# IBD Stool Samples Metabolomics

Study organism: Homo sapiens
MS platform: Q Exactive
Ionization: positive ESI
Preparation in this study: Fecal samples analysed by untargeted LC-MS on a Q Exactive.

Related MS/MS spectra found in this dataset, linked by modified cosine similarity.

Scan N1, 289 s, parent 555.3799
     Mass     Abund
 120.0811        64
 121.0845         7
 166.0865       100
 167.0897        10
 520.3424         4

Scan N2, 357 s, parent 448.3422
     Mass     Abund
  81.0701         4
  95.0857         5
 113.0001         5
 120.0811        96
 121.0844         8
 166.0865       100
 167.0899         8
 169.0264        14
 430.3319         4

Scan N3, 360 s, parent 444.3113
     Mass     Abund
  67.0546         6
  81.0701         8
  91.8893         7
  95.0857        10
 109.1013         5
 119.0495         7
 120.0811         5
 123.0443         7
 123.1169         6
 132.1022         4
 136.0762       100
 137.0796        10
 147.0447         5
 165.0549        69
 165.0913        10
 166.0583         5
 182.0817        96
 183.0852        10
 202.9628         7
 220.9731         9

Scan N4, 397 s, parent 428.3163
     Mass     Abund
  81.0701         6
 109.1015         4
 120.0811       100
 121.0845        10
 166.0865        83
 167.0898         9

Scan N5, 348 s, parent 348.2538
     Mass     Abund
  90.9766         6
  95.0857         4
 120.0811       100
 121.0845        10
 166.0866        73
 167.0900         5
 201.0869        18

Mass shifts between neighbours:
N4 to N2: +20.0259, +H4O
N5 to N4: +80.0624, +C6H8
N4 to N1: +127.0636, +C6H9NO2
N4 to N3: +15.9951, +O

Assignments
N4: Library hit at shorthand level: FA 18:2 amide of phenylalanine | C27H41NO3 | [M+H]+.
N2: Peaks explained: 166.0865 C9H12NO2+, 120.0811 C8H10N+, 95.0857 C7H11+. Composition C27H46NO4+; not identified further. Estimated probability 1.00.
N5: C21H33NO3, seen as [M+H]+. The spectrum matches N-Dodecanoylphenylalanine, CCCCCCCCCCCC(=O)NC(Cc1ccccc1)C(=O)O (MSI level 2). Branching and double-bond position are not determined by this spectrum.
N1: Peaks explained: 166.0865 C9H12NO2+, 120.0811 C8H10N+. Composition C33H51N2O5+; not identified further. Estimated probability 0.95.
N3: Characteristic ions: 136.0762 tyrosine immonium. [M+H]+ of FA 18:2 amide of tyrosine, C27H41NO4; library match, given at the level the spectrum supports.
